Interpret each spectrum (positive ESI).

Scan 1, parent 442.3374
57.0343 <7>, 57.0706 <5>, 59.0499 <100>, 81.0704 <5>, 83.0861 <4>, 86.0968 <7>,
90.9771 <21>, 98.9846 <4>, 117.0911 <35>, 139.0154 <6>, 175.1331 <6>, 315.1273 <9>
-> PPG (7), CC(O)COC(C)COC(C)COC(C)COC(C)COC(C)COC(C)CO or a close isomer (C21H44O8, [M+NH4]+). Likely class: Organooxygen compounds. Estimated probability 0.91. Retention time: 57.8 min.
Structure candidates for C21H44O8 [M+NH4]+, most likely first: PPG (7), CC(O)COC(C)COC(C)COC(C)COC(C)COC(C)COC(C)CO: 0.33; CC(O)COCC(C)OCC(C)OCC(C)OCC(C)OCC(C)OCC(C)O: 0.06; not listed: 0.61
Peak formulas, by exact mass: 57.0343 C3H5O+; 57.0706 C4H9+; 59.0499 C3H7O+; 81.0704 C6H9+; 83.0861 C6H11+; 117.0911 C6H13O2+; 175.1331 C9H19O3+

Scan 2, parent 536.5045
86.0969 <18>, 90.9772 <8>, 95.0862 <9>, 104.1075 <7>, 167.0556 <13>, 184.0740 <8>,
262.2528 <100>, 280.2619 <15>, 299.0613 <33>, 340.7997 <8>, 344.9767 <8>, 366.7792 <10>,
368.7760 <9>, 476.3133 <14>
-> Likely formula C34H65NO3 ([M+H]+, ion C34H66NO3+). Estimated probability 0.96. Retention time: 57.7 min.
Peak formulas, by exact mass: 86.0969 C5H12N+; 95.0862 C7H11+; 104.1075 C5H14NO+; 262.2528 C18H32N+

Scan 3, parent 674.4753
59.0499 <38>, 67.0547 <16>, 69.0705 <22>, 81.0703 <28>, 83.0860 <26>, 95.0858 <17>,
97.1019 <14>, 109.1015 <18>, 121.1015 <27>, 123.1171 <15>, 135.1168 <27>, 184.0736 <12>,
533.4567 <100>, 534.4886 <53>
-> Ion formula C36H69NO8P+; adduct and structure open. Likely class: Glycerophospholipids. Estimated probability 0.99. Retention time: 57.7 min.
Peak formulas, by exact mass: 59.0499 C3H7O+; 67.0547 C5H7+; 69.0705 C5H9+; 81.0703 C6H9+; 83.0860 C6H11+; 95.0858 C7H11+; 97.1019 C7H13+; 109.1015 C8H13+; 121.1015 C9H13+; 123.1171 C9H15+; 135.1168 C10H15+; 184.0736 C5H15NO4P+; 533.4567 C34H61O4+ loss of C2H8NO4P; 534.4886 C34H64NO3+ loss of C2H5O5P

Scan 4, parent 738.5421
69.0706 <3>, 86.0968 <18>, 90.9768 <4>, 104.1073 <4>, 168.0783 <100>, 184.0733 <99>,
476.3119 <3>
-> Level 3: PC O-34:5 | C42H76NO7P | [M+H]+. Retention time: 58.0 min.
Peak formulas, by exact mass: 86.0968 C5H12N+; 168.0783 C5H15NO3P+; 184.0733 C5H15NO4P+

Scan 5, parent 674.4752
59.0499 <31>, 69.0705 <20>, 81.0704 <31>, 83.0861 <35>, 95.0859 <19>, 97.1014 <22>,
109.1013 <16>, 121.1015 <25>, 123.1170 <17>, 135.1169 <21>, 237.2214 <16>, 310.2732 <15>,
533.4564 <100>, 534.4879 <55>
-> Ion formula C36H69NO8P+; adduct and structure open. Likely class: Glycerophospholipids. Estimated probability 0.99. Retention time: 57.9 min.
Peak formulas, by exact mass: 59.0499 C3H7O+; 69.0705 C5H9+; 81.0704 C6H9+; 83.0861 C6H11+; 95.0859 C7H11+; 97.1014 C7H13+; 109.1013 C8H13+; 121.1015 C9H13+; 123.1170 C9H15+; 135.1169 C10H15+; 237.2214 C16H29O+; 533.4564 C34H61O4+ loss of C2H8NO4P; 534.4879 C34H64NO3+ loss of C2H5O5P

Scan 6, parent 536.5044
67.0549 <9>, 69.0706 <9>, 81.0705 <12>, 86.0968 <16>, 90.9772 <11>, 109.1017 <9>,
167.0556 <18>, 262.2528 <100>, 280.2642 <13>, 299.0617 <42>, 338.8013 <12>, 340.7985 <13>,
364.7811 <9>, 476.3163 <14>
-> Likely formula C34H65NO3 ([M+H]+, ion C34H66NO3+). Estimated probability 0.96. Retention time: 58.1 min.
Peak formulas, by exact mass: 67.0549 C5H7+; 69.0706 C5H9+; 81.0705 C6H9+; 86.0968 C5H12N+; 109.1017 C8H13+; 262.2528 C18H32N+; 280.2642 C18H34NO+

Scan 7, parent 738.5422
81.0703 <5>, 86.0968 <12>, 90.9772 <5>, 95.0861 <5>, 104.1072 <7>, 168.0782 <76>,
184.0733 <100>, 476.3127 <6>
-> ether phosphatidylcholine; PC O-34:5; C42H76NO7P; [M+H]+. Sum composition; the individual chains are not resolved. Retention time: 57.9 min.
Peak formulas, by exact mass: 81.0703 C6H9+; 86.0968 C5H12N+; 95.0861 C7H11+; 104.1072 C5H14NO+; 168.0782 C5H15NO3P+; 184.0733 C5H15NO4P+

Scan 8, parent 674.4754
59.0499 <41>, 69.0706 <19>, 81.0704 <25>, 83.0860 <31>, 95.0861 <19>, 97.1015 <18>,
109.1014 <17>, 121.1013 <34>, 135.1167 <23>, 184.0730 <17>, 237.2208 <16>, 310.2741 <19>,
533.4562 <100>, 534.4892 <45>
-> Ion formula C36H69NO8P+; adduct and structure open. Likely class: Glycerophospholipids. Estimated probability 0.99. Retention time: 57.8 min.
Peak formulas, by exact mass: 59.0499 C3H7O+; 69.0706 C5H9+; 81.0704 C6H9+; 83.0860 C6H11+; 95.0861 C7H11+; 97.1015 C7H13+; 109.1014 C8H13+; 121.1013 C9H13+; 135.1167 C10H15+; 184.0730 C5H15NO4P+; 310.2741 C19H36NO2+; 533.4562 C34H61O4+ loss of C2H8NO4P; 534.4892 C34H64NO3+ loss of C2H5O5P

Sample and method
Organism: Bathymodiolus brooksi
Mass spectrometer: Q Exactive
Preparation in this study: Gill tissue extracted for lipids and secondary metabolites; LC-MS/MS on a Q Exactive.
Run details: material: gill tissue
Dataset: Bathymodiolus comp
Keywords: metabolomics
Accession: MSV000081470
